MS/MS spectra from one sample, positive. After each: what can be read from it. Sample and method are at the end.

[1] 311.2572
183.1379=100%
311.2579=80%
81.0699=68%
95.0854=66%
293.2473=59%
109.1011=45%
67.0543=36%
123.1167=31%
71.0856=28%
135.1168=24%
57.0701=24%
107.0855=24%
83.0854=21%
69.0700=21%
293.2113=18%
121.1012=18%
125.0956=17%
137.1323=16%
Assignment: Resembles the [M+H-H2O]+ spectrum of 8-hydroxy-8-(3-octyloxiran-2-yl)octanoic acid (CCCCCCCCC1OC1C(O)CCCCCCC(=O)O, m/z 297.2424); the precursor differs by +CH2. Ion formula C19H35O3+. The scaffold is a hypothesis. RT 441 s.
Peak formulas, by exact mass: 57.0701 C4H9+; 67.0543 C5H7+; 69.0700 C5H9+; 71.0856 C5H11+; 81.0699 C6H9+; 83.0854 C6H11+; 95.0854 C7H11+; 107.0855 C8H11+; 109.1011 C8H13+; 123.1167 C9H15+; 135.1168 C10H15+; 137.1323 C10H17+; 183.1379 C11H19O2+; 293.2473 C19H33O2+; 311.2579 precursor

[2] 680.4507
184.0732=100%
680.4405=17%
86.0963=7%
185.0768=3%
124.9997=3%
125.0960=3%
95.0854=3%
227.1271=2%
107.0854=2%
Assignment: The ion is C34H67NO10P+. (p = 0.99). RT 441 s.
Peak formulas, by exact mass: 86.0963 C5H12N+; 184.0732 C5H15NO4P+

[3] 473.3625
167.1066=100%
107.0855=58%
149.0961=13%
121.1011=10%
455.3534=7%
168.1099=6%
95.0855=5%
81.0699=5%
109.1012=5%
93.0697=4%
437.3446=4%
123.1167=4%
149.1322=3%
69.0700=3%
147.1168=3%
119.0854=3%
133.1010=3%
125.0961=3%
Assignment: The ion is C30H49O4+. (p = 1.00). RT 456 s.
Peak formulas, by exact mass: 81.0699 C6H9+; 93.0697 C7H9+; 95.0855 C7H11+; 107.0855 C8H11+; 109.1012 C8H13+; 149.0961 C10H13O+; 167.1066 C10H15O2+

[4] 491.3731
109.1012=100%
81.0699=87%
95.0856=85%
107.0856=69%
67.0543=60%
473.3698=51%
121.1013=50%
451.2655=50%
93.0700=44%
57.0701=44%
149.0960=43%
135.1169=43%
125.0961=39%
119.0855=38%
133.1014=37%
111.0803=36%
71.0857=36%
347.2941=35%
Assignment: The ion is C30H51O5+. (p = 1.00). RT 468 s.
Peak formulas, by exact mass: 57.0701 C4H9+; 67.0543 C5H7+; 71.0857 C5H11+; 81.0699 C6H9+; 93.0700 C7H9+; 95.0856 C7H11+; 107.0856 C8H11+; 109.1012 C8H13+; 111.0803 C7H11O+; 119.0855 C9H11+; 133.1014 C10H13+; 135.1169 C10H15+; 149.0960 C10H13O+; 347.2941 C23H39O2+

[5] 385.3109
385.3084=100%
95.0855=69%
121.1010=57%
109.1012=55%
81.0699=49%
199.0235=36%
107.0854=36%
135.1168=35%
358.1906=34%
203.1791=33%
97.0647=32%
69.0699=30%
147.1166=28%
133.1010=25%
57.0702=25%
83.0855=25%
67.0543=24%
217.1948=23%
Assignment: The ion is C26H41O2+. (p = 1.00). RT 490 s.
Peak formulas, by exact mass: 57.0702 C4H9+; 67.0543 C5H7+; 69.0699 C5H9+; 81.0699 C6H9+; 83.0855 C6H11+; 95.0855 C7H11+; 97.0647 C6H9O+; 107.0854 C8H11+; 109.1012 C8H13+; 133.1010 C10H13+; 135.1168 C10H15+; 147.1166 C11H15+; 203.1791 C15H23+; 217.1948 C16H25+; 385.3084 precursor

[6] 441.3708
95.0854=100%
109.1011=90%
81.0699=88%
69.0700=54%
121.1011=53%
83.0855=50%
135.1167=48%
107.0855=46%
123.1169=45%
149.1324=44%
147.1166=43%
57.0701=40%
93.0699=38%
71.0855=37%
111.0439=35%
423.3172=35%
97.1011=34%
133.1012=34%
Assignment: The ion is C30H49O2+. Likely class: Prenol lipids. (p = 1.00). RT 492 s.
Peak formulas, by exact mass: 57.0701 C4H9+; 69.0700 C5H9+; 71.0855 C5H11+; 81.0699 C6H9+; 83.0855 C6H11+; 93.0699 C7H9+; 95.0854 C7H11+; 97.1011 C7H13+; 107.0855 C8H11+; 109.1011 C8H13+; 111.0439 C6H7O2+; 123.1169 C9H15+; 133.1012 C10H13+; 135.1167 C10H15+; 147.1166 C11H15+; 149.1324 C11H17+

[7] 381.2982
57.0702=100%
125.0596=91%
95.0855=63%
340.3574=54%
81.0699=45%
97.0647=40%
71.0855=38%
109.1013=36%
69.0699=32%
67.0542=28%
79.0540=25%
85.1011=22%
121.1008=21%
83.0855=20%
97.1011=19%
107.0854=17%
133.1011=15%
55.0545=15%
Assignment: Formula only (level 4): ion C23H41O4+; adduct uncertain. RT 495 s.
Peak formulas, by exact mass: 55.0545 C4H7+; 57.0702 C4H9+; 67.0542 C5H7+; 69.0699 C5H9+; 71.0855 C5H11+; 79.0540 C6H7+; 81.0699 C6H9+; 83.0855 C6H11+; 85.1011 C6H13+; 95.0855 C7H11+; 97.0647 C6H9O+; 97.1011 C7H13+; 107.0854 C8H11+; 109.1013 C8H13+; 125.0596 C7H9O2+; 133.1011 C10H13+

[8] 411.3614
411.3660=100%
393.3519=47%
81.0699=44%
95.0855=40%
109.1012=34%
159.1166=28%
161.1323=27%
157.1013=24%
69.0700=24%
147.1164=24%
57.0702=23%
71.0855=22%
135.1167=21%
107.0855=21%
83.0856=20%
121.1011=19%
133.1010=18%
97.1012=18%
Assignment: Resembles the [M+H-H2O]+ spectrum of 7alpha-Hydroxycholesterol (CC(C)CCCC(C)C1CCC2C3C(O)C=C4CC(O)CCC4(C)C3CCC12C, m/z 385.3465); the precursor differs by +C2H2. That gives C29H47O+. Likely change: C2H2 more (two carbons and a double bond). Treat the relationship as a lead only. RT 501 s.
Peak formulas, by exact mass: 57.0702 C4H9+; 69.0700 C5H9+; 71.0855 C5H11+; 81.0699 C6H9+; 83.0856 C6H11+; 95.0855 C7H11+; 97.1012 C7H13+; 107.0855 C8H11+; 109.1012 C8H13+; 133.1010 C10H13+; 135.1167 C10H15+; 147.1164 C11H15+; 157.1013 C12H13+; 159.1166 C12H15+; 161.1323 C12H17+; 393.3519 C29H45+; 411.3660 precursor

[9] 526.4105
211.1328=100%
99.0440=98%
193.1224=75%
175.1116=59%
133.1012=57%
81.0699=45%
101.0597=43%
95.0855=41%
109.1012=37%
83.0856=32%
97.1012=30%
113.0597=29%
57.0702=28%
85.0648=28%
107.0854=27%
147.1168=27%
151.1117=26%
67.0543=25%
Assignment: Ion C30H56NO6+, likely [M+NH4]+ of C30H52O6; structure open. (p = 0.90). RT 503 s.
Peak formulas, by exact mass: 57.0702 C4H9+; 67.0543 C5H7+; 81.0699 C6H9+; 83.0856 C6H11+; 85.0648 C5H9O+; 95.0855 C7H11+; 97.1012 C7H13+; 99.0440 C5H7O2+; 101.0597 C5H9O2+; 107.0854 C8H11+; 109.1012 C8H13+; 113.0597 C6H9O2+; 133.1012 C10H13+; 147.1168 C11H15+; 151.1117 C10H15O+; 175.1116 C12H15O+; 193.1224 C12H17O2+; 211.1328 C12H19O3+

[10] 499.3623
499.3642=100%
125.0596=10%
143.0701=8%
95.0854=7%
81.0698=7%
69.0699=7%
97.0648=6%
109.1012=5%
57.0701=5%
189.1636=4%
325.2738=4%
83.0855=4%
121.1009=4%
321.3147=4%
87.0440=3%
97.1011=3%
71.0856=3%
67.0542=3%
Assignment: Best formula C28H50O7 as [M+H]+; not identified further. RT 506 s.
Peak formulas, by exact mass: 57.0701 C4H9+; 67.0542 C5H7+; 69.0699 C5H9+; 71.0856 C5H11+; 81.0698 C6H9+; 83.0855 C6H11+; 87.0440 C4H7O2+; 95.0854 C7H11+; 97.0648 C6H9O+; 97.1011 C7H13+; 109.1012 C8H13+; 125.0596 C7H9O2+; 143.0701 C7H11O3+; 189.1636 C14H21+; 321.3147 C22H41O+; 325.2738 C20H37O3+; 499.3642 precursor

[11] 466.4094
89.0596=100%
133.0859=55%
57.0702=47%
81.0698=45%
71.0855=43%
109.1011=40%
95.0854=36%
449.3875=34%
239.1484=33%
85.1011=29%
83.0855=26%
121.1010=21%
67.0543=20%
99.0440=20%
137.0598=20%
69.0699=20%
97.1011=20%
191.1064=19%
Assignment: Ion C25H56NO6+, likely [M+NH4]+ of C25H52O6; structure open. (p = 0.91). RT 508 s.
Candidates for C25H52O6 [M+NH4]+, with the chance of each: 29% CCCCCCCCCCCCCCCOCCOCCOCCOCCOCCO; 3% CC(C)CCCC(C)CCCC(C)CCOCCOCCOCCOCCOCCO; 68% other
Peak formulas, by exact mass: 57.0702 C4H9+; 67.0543 C5H7+; 69.0699 C5H9+; 71.0855 C5H11+; 81.0698 C6H9+; 83.0855 C6H11+; 85.1011 C6H13+; 95.0854 C7H11+; 97.1011 C7H13+; 99.0440 C5H7O2+; 109.1011 C8H13+; 137.0598 C8H9O2+; 239.1484 C10H23O6+

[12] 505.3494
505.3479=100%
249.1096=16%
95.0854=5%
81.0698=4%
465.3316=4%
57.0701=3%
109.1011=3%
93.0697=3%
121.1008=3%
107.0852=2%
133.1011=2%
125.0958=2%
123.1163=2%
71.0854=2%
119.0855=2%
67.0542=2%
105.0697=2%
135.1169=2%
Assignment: Ion C28H50NaO6+, likely [M+Na]+ of C28H50O6; structure open. (p = 0.94). RT 522 s.
Peak formulas, by exact mass: 57.0701 C4H9+; 67.0542 C5H7+; 71.0854 C5H11+; 81.0698 C6H9+; 93.0697 C7H9+; 95.0854 C7H11+; 105.0697 C8H9+; 107.0852 C8H11+; 109.1011 C8H13+; 119.0855 C9H11+; 123.1163 C9H15+; 133.1011 C10H13+; 135.1169 C10H15+; 249.1096 C12H18NaO4+; 505.3479 precursor

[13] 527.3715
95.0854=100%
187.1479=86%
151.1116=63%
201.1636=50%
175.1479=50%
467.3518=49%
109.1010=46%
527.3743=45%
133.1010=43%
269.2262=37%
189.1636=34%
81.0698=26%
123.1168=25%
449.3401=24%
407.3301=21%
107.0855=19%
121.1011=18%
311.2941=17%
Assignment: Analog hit: 2a-Acetoxy-3,22-stictandione | CC(=O)OC1CC2(C)C(CCC3(C)C2CCC2C4(C)CCC(C)(C)C(=O)C4CCC23C)C(C)(C)C1=O | [M+H]+ | delta +27.9949 | +CO. Ion C33H51O5+, neutral C33H50O5. The formula is firmer than the structure. RT 524 s.
Peak formulas, by exact mass: 81.0698 C6H9+; 95.0854 C7H11+; 107.0855 C8H11+; 109.1010 C8H13+; 123.1168 C9H15+; 133.1010 C10H13+; 151.1116 C10H15O+; 175.1479 C13H19+; 187.1479 C14H19+; 189.1636 C14H21+; 201.1636 C15H21+; 449.3401 C31H45O2+; 467.3518 C31H47O3+; 527.3743 precursor

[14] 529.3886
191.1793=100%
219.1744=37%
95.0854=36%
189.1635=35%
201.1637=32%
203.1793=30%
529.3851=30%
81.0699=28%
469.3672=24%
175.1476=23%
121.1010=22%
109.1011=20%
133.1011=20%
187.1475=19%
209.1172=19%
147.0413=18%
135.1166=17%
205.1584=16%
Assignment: Ion C33H53O5+, likely [M+H]+ of C33H52O5; structure open. Likely class: Prenol lipids. (p = 0.93). RT 539 s.
Candidates for C33H52O5 [M+H]+, with the chance of each: 23% COC(=O)C12CCC(C)C(C)C1C1=CCC3C4(C)CCC(OC(C)=O)C(C)(C)C4CCC3(C)C1(C)C(O)C2; 3% COC(=O)C1(C)CCC2(C)CCC3(C)C(C(=O)CC4C5(C)CCC(OC(C)=O)C(C)(C)C5CCC43C)C2C1; 3% Methyl 3-O-acetylechinocystate, COC(=O)C12CCC(C)(C)CC1C1=CCC3C4(C)CCC(OC(C)=O)C(C)(C)C4CCC3(C)C1(C)CC2O; 71% other
Peak formulas, by exact mass: 81.0699 C6H9+; 95.0854 C7H11+; 109.1011 C8H13+; 133.1011 C10H13+; 135.1166 C10H15+; 175.1476 C13H19+; 187.1475 C14H19+; 189.1635 C14H21+; 191.1793 C14H23+; 201.1637 C15H21+; 203.1793 C15H23+; 205.1584 C14H21O+; 209.1172 C12H17O3+; 219.1744 C15H23O+; 469.3672 C31H49O3+; 529.3851 precursor

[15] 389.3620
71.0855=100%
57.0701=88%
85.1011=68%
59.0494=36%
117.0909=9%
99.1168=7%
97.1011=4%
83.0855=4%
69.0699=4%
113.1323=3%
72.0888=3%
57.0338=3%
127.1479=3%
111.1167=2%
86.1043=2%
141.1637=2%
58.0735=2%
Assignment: Ion C23H49O4+, likely [M+H]+ of C23H48O4; structure open. (p = 0.99). RT 553 s.
Candidates for C23H48O4 [M+H]+, with the chance of each: 18% CCCCCCCCCCCCCCOCC(C)OCC(C)OCC(C)O; 6% 2-[2-(2-tetradecoxypropoxy)propoxy]propan-1-ol, CCCCCCCCCCCCCCOC(C)COC(C)COC(C)CO; 76% other
Peak formulas, by exact mass: 57.0701 C4H9+; 59.0494 C3H7O+; 71.0855 C5H11+; 85.1011 C6H13+; 97.1011 C7H13+; 99.1168 C7H15+; 117.0909 C6H13O2+

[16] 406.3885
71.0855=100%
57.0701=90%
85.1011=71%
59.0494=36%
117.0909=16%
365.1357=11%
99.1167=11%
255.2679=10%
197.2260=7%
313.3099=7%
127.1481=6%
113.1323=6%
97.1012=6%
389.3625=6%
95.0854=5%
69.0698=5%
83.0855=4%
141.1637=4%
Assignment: Ion C23H52NO4+, likely [M+NH4]+ of C23H48O4; structure open. (p = 0.95). RT 553 s.
Candidates for C23H48O4 [M+NH4]+, with the chance of each: 48% CCCCCCCCCCCCCCOCC(C)OCC(C)OCC(C)O; 4% 2-[2-(2-tetradecoxypropoxy)propoxy]propan-1-ol, CCCCCCCCCCCCCCOC(C)COC(C)COC(C)CO; 48% other
Peak formulas, by exact mass: 57.0701 C4H9+; 59.0494 C3H7O+; 69.0698 C5H9+; 71.0855 C5H11+; 83.0855 C6H11+; 85.1011 C6H13+; 95.0854 C7H11+; 97.1012 C7H13+; 99.1167 C7H15+; 113.1323 C8H17+; 117.0909 C6H13O2+; 127.1481 C9H19+; 141.1637 C10H21+; 197.2260 C14H29+; 313.3099 C20H41O2+; 389.3625 C23H49O4+

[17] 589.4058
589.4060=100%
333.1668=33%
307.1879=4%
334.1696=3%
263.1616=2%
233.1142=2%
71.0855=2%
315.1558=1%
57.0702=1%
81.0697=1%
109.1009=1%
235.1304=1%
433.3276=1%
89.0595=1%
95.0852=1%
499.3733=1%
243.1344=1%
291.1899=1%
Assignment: No annotation. RT 557 s.

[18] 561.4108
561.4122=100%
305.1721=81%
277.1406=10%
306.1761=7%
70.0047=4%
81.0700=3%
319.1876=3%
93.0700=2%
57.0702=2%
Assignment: Ion C32H58NaO6+, likely [M+Na]+ of C32H58O6; structure open. Likely class: Fatty Acyls. (p = 0.97). RT 577 s.
Peak formulas, by exact mass: 277.1406 C14H22NaO4+; 305.1721 C16H26NaO4+; 561.4122 precursor

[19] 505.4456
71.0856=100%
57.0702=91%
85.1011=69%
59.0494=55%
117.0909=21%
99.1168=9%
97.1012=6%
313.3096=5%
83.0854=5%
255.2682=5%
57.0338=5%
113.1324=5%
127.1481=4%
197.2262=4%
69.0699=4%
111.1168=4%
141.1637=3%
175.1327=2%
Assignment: Ion C29H61O6+, likely [M+H]+ of C29H60O6; structure open. Likely class: Organooxygen compounds. (p = 0.99). RT 580 s.
Candidates for C29H60O6 [M+H]+, with the chance of each: 19% CCCCCCCCCCCCCCOCC(C)OCC(C)OCC(C)OCC(C)OCC(C)O (in silico); 4% CCCCCCCCCCCCCCOC(C)COC(C)COC(C)COC(C)COC(C)CO (in silico); 77% other
Peak formulas, by exact mass: 57.0338 C3H5O+; 57.0702 C4H9+; 59.0494 C3H7O+; 71.0856 C5H11+; 83.0854 C6H11+; 85.1011 C6H13+; 97.1012 C7H13+; 99.1168 C7H15+; 113.1324 C8H17+; 117.0909 C6H13O2+; 127.1481 C9H19+; 197.2262 C14H29+; 255.2682 C17H35O+; 313.3096 C20H41O2+

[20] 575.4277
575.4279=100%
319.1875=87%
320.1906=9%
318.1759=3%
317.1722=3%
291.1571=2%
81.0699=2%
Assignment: Ion C33H60NaO6+, likely [M+Na]+ of C33H60O6; structure open. (p = 0.97). RT 585 s.
Peak formulas, by exact mass: 319.1875 C17H28NaO4+; 575.4279 precursor

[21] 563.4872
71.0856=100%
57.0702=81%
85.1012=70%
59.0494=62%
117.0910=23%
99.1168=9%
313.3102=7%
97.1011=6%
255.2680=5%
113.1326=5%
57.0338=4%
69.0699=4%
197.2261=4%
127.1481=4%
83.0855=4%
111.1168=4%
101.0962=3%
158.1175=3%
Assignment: The ion is C32H67O7+. Another ion of the same compound would help confirm this. (p = 0.92). RT 593 s.
Peak formulas, by exact mass: 57.0338 C3H5O+; 57.0702 C4H9+; 59.0494 C3H7O+; 69.0699 C5H9+; 71.0856 C5H11+; 85.1012 C6H13+; 97.1011 C7H13+; 99.1168 C7H15+; 113.1326 C8H17+; 117.0910 C6H13O2+; 197.2261 C14H29+; 255.2680 C17H35O+; 313.3102 C20H41O2+

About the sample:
Source given for the study: built environment
Mass spectrometer: Q Exactive
Method: C18 positive ESI Q Exactive Plus
Extract: 50% ethanol
Project: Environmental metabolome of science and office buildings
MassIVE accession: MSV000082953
